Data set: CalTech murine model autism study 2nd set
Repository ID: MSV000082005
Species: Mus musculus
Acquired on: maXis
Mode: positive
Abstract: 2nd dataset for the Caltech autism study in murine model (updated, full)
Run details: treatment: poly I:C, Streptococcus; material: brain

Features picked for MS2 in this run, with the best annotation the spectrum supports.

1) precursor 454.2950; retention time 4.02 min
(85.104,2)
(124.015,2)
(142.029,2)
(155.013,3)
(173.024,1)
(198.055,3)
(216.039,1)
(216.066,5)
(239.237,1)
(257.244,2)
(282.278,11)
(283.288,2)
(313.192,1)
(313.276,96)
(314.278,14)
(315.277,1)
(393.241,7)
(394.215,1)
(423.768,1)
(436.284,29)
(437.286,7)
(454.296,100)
[M+H]+ of LPE 16:0, C21H44NO7P (rule-based lipid annotation).
Peak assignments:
- m/z 313.276 C19H37O3+
- m/z 393.241 C19H38O6P+
- m/z 436.284 C21H43NO6P+
- m/z 454.296 C21H45NO7P+ (precursor)

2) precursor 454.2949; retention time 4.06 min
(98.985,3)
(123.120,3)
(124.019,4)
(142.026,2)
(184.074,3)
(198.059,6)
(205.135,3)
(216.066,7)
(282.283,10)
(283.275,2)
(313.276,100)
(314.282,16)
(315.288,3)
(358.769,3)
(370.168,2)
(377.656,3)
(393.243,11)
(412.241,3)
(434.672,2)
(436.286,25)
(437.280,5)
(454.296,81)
lysophosphatidylethanolamine; LPE 16:0; C21H44NO7P; [M+H]+.
Peak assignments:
- m/z 282.283 C18H36NO+
- m/z 313.276 C19H37O3+
- m/z 393.243 C19H38O6P+
- m/z 436.286 C21H43NO6P+
- m/z 454.296 C21H45NO7P+ (precursor)

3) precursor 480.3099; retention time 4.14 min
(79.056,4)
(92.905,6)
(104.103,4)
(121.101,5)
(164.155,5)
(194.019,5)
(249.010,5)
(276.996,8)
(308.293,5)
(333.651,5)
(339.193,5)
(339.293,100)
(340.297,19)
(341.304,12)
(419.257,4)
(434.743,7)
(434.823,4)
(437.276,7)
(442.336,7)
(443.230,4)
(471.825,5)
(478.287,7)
Level 3: LPE 18:1 | C23H46NO7P | [M+H]+.
Peak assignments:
- m/z 339.293 C21H39O3+
- m/z 419.257 C21H40O6P+

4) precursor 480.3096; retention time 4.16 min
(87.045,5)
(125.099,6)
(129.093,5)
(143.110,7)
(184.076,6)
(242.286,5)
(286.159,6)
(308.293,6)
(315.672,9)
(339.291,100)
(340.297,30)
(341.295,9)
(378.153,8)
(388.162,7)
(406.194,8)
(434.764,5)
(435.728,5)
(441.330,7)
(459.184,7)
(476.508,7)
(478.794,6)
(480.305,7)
Composition C23H47NO7P+; not identified further. Likely class: Glycerophospholipids.
Peak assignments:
- m/z 87.045 C4H7O2+
- m/z 129.093 C7H13O2+
- m/z 242.286 C16H36N+
- m/z 339.291 C21H39O3+

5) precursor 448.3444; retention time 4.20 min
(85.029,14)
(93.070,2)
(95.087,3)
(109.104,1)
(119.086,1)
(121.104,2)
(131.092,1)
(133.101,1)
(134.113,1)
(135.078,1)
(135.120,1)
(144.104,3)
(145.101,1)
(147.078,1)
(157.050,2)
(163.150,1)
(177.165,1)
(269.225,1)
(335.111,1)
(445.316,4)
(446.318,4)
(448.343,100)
Composition C27H46NO4+; not identified further.
Peak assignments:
- m/z 85.029 C4H5O2+
- m/z 93.070 C7H9+
- m/z 95.087 C7H11+
- m/z 119.086 C9H11+
- m/z 144.104 C7H14NO2+
- m/z 157.050 C7H9O4+
- m/z 163.150 C12H19+
- m/z 177.165 C13H21+
- m/z 448.343 C27H46NO4+ (precursor)

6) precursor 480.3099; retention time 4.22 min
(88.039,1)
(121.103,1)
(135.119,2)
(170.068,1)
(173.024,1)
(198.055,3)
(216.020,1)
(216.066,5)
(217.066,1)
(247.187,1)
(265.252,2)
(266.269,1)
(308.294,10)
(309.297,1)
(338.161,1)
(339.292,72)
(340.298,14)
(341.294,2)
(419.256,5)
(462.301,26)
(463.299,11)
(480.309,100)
Fragments are those of a lysophosphatidylethanolamine. Mass fits LPE 18:1, C23H46NO7P, as [M+H]+.
Peak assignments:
- m/z 339.292 C21H39O3+
- m/z 419.256 C21H40O6P+
- m/z 462.301 C23H45NO6P+
- m/z 480.309 C23H47NO7P+ (precursor)

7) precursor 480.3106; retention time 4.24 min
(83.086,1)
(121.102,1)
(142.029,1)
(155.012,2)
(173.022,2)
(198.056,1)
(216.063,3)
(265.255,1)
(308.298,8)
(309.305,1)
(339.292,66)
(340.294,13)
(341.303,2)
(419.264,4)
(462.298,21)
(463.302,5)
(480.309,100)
Level 3: LPE 18:1 | C23H46NO7P | [M+H]+. Double-bond position and branching are not determined.
Peak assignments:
- m/z 308.298 C20H38NO+
- m/z 339.292 C21H39O3+
- m/z 480.309 C23H47NO7P+ (precursor)

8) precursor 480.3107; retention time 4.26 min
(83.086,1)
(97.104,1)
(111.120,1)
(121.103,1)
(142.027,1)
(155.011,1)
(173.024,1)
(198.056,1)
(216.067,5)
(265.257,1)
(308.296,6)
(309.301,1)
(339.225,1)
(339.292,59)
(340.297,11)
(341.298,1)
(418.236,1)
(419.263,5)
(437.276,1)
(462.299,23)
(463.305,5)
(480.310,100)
Level 3: LPE 18:1 | C23H46NO7P | [M+H]+. Double-bond position and branching are not determined.
Peak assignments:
- m/z 308.296 C20H38NO+
- m/z 339.292 C21H39O3+
- m/z 462.299 C23H45NO6P+
- m/z 480.310 C23H47NO7P+ (precursor)

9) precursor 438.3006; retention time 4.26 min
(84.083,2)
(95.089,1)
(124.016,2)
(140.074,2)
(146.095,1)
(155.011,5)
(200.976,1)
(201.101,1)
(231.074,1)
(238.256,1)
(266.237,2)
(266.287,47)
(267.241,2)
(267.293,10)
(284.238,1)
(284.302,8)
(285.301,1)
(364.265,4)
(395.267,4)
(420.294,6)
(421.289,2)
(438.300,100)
Ion C21H45NO6P+, likely [M+H]+ of C21H44NO6P; structure open. Likely class: Glycerophospholipids.
Peak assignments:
- m/z 84.083 C5H10N+
- m/z 124.016 C2H7NO3P+
- m/z 155.011 C3H8O5P+
- m/z 266.287 C18H36N+
- m/z 364.265 C18H39NO4P+
- m/z 420.294 C21H43NO5P+
- m/z 438.300 C21H45NO6P+ (precursor)

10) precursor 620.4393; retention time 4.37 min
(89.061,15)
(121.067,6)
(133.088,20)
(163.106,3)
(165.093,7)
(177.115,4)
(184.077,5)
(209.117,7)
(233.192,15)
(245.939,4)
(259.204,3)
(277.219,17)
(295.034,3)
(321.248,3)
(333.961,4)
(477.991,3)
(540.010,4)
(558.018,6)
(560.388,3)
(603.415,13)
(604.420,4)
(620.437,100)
Composition C32H62NO10+; not identified further.
Peak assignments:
- m/z 89.061 C4H9O2+
- m/z 121.067 C8H9O+
- m/z 133.088 C6H13O3+
- m/z 165.093 C10H13O2+
- m/z 177.115 C8H17O4+
- m/z 184.077 C12H10NO+
- m/z 233.192 C16H25O+
- m/z 277.219 C18H29O2+
- m/z 560.388 C29H54NO9+
- m/z 603.415 C32H59O10+
- m/z 620.437 C32H62NO10+ (precursor)

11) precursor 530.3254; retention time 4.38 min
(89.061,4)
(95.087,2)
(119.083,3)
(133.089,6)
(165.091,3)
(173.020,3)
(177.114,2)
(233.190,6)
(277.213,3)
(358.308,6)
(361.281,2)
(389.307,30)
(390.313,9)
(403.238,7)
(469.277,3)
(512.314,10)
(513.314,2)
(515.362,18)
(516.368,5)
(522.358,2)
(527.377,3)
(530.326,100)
[M+H]+ of LPE 22:4, C27H48NO7P (rule-based lipid annotation). The chain is known only by its carbons and double bonds.
Peak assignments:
- m/z 95.087 C7H11+
- m/z 133.089 C9H11N+•
- m/z 165.091 C10H13O2+
- m/z 389.307 C25H41O3+
- m/z 469.277 C25H42O6P+
- m/z 512.314 C27H47NO6P+
- m/z 530.326 C27H49NO7P+ (precursor)

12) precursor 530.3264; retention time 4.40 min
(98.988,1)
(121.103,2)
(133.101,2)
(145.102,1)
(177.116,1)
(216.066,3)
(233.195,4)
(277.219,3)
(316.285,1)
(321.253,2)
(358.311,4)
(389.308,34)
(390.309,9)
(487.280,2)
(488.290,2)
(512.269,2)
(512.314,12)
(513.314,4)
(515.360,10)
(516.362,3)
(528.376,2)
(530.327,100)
LPE 22:4, C27H48NO7P, [M+H]+; lysophosphatidylethanolamine by its class-specific fragments. The chain is known only by its carbons and double bonds.
Peak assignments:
- m/z 121.103 C9H13+
- m/z 145.102 C11H13+
- m/z 277.219 C18H29O2+
- m/z 389.308 C25H41O3+
- m/z 512.314 C27H47NO6P+
- m/z 530.327 C27H49NO7P+ (precursor)

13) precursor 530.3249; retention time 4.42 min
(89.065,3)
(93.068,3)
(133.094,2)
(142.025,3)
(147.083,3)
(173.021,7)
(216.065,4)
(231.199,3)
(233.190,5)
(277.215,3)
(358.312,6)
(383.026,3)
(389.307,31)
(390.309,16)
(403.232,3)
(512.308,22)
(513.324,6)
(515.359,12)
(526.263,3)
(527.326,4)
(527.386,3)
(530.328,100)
Level 3: LPE 22:4 | C27H48NO7P | [M+H]+. The chain is known only by its carbons and double bonds.
Peak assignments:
- m/z 147.083 C10H11O+
- m/z 173.021 C3H10O6P+
- m/z 216.065 C5H15NO6P+
- m/z 358.312 C24H40NO+
- m/z 389.307 C25H41O3+
- m/z 513.324 C27H48NO6P+•
- m/z 530.328 C27H49NO7P+ (precursor)

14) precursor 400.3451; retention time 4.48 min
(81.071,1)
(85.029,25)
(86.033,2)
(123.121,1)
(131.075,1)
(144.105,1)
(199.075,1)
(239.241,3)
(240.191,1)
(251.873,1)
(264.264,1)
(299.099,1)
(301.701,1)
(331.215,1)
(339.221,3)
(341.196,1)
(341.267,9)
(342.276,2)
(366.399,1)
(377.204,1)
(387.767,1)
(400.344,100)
Composition C23H46NO4+; not identified further. Likely class: Fatty Acyls.
Peak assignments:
- m/z 81.071 C6H9+
- m/z 85.029 C4H5O2+
- m/z 400.344 C23H46NO4+ (precursor)

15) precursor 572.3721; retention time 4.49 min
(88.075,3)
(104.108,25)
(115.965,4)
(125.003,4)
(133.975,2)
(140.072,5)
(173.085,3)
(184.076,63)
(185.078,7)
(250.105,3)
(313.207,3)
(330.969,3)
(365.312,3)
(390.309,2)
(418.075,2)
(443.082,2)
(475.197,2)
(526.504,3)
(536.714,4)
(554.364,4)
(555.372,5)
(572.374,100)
LPC 22:4, C30H54NO7P, [M+H]+; lysophosphatidylcholine by its class-specific fragments. Double-bond position and branching are not determined.
Peak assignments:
- m/z 88.075 C4H10NO+
- m/z 104.108 C5H14NO+
- m/z 140.072 C7H10NO2+
- m/z 554.364 C30H53NO6P+
- m/z 572.374 C30H55NO7P+ (precursor)

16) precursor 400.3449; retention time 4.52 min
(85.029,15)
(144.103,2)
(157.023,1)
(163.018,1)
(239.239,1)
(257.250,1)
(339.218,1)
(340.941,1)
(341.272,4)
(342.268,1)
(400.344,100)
Lipid: CAR 16:0 (C23H45NO4, [M+H]+). Branching and the place of the chain on the backbone are not determined.
Peak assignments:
- m/z 85.029 C4H5O2+
- m/z 144.103 C7H14NO2+
- m/z 239.239 C16H31O+
- m/z 341.272 C20H37O4+
- m/z 342.268 C19H36NO4+
- m/z 400.344 C23H46NO4+ (precursor)

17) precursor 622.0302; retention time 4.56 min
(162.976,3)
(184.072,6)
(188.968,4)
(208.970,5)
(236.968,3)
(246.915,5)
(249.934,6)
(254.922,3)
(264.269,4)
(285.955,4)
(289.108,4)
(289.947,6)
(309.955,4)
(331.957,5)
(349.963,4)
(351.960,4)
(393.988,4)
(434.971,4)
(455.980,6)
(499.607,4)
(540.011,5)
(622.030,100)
No confident match or formula.

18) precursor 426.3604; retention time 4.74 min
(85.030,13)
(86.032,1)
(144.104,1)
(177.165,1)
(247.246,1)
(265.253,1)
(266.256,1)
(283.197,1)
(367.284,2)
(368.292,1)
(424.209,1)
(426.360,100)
Composition C25H48NO4+; not identified further. Likely class: Fatty Acyls.
Peak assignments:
- m/z 85.030 C4H5O2+
- m/z 144.104 C7H14NO2+
- m/z 177.165 C13H21+
- m/z 247.246 C18H31+
- m/z 265.253 C18H33O+
- m/z 426.360 C25H48NO4+ (precursor)

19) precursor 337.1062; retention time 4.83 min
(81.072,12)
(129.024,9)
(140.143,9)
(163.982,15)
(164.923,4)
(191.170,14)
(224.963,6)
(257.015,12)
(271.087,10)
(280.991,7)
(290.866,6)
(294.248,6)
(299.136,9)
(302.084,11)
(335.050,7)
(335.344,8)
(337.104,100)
No annotation.

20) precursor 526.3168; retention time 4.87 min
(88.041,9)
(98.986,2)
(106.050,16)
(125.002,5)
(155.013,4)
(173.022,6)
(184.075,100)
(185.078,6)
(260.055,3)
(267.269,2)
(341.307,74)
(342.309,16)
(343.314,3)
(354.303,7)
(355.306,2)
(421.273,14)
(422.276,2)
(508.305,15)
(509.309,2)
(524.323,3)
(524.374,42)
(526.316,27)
Lipid LPS 18:0 (C24H48NO9P, [M+H]+); chains and positions are not fixed.
Peak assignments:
- m/z 88.041 C3H6NO2+
- m/z 106.050 C3H8NO3+
- m/z 125.002 C2H6O4P+
- m/z 173.022 C3H10O6P+
- m/z 184.075 C5H15NO4P+
- m/z 341.307 C21H41O3+
- m/z 354.303 C21H40NO3+
- m/z 421.273 C21H42O6P+
- m/z 508.305 C24H47NO8P+
- m/z 526.316 C24H49NO9P+ (precursor)

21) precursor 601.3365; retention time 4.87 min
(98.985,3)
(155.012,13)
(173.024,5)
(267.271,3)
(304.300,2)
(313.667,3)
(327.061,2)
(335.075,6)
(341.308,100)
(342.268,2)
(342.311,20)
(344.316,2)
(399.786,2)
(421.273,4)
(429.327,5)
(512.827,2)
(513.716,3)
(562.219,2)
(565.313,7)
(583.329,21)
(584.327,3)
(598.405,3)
Lipid LPI 18:0 (C27H53O12P, [M+H]+); chains and positions are not fixed.
Peak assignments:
- m/z 155.012 C3H8O5P+
- m/z 335.075 C9H20O11P+
- m/z 341.308 C21H41O3+
- m/z 421.273 C21H42O6P+
- m/z 429.327 C24H45O6+
- m/z 583.329 C27H52O11P+

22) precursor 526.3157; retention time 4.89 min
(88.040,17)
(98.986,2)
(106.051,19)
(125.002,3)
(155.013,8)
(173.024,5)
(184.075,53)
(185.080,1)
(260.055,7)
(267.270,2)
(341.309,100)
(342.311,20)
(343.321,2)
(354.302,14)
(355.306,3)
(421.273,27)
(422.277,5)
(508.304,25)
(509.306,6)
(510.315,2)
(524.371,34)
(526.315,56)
Lipid LPS 18:0 (C24H48NO9P, [M+H]+); chains and positions are not fixed.
Peak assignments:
- m/z 88.040 C3H6NO2+
- m/z 106.051 C3H8NO3+
- m/z 184.075 C5H15NO4P+
- m/z 260.055 C6H15NO8P+
- m/z 341.309 C21H41O3+
- m/z 354.302 C21H40NO3+
- m/z 421.273 C21H42O6P+
- m/z 508.304 C24H47NO8P+
- m/z 526.315 C24H49NO9P+ (precursor)

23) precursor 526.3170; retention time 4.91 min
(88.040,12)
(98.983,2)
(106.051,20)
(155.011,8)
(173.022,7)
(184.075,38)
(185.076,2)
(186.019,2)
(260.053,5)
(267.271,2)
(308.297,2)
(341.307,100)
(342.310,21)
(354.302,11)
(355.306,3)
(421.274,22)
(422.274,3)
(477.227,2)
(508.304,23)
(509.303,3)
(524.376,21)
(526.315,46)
Lipid LPS 18:0 (C24H48NO9P, [M+H]+); chains and positions are not fixed.
Peak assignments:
- m/z 88.040 C3H6NO2+
- m/z 106.051 C3H8NO3+
- m/z 155.011 C3H8O5P+
- m/z 173.022 C3H10O6P+
- m/z 184.075 C5H15NO4P+
- m/z 341.307 C21H41O3+
- m/z 354.302 C21H40NO3+
- m/z 421.274 C21H42O6P+
- m/z 508.304 C24H47NO8P+
- m/z 526.315 C24H49NO9P+ (precursor)

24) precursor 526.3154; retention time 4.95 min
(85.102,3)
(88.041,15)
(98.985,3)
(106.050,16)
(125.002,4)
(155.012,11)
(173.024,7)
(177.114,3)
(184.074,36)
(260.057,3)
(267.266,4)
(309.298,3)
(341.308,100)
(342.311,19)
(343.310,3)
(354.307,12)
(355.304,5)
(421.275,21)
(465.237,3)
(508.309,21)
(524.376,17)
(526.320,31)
Lipid LPS 18:0 (C24H48NO9P, [M+H]+); chains and positions are not fixed.
Peak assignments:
- m/z 88.041 C3H6NO2+
- m/z 106.050 C3H8NO3+
- m/z 155.012 C3H8O5P+
- m/z 184.074 C5H15NO4P+
- m/z 341.308 C21H41O3+
- m/z 421.275 C21H42O6P+
- m/z 508.309 C24H47NO8P+
- m/z 526.320 C24H49NO9P+ (precursor)

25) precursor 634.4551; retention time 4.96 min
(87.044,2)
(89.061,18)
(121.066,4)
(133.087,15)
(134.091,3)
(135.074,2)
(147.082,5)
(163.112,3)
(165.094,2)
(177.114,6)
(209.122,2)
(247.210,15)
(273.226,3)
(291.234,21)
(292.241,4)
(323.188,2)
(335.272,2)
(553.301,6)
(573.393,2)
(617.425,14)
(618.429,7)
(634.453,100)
Composition C33H64NO10+; not identified further. Likely class: Phenol ethers.
Peak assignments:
- m/z 87.044 C4H7O2+
- m/z 89.061 C4H9O2+
- m/z 121.066 C8H9O+
- m/z 133.087 C6H13O3+
- m/z 147.082 C10H11O+
- m/z 163.112 C11H15O+
- m/z 165.094 C10H13O2+
- m/z 177.114 C8H17O4+
- m/z 273.226 C19H29O+
- m/z 291.234 C19H31O2+
- m/z 323.188 C18H27O5+
- m/z 573.393 C30H55NO9+•
- m/z 634.453 C33H64NO10+ (precursor)
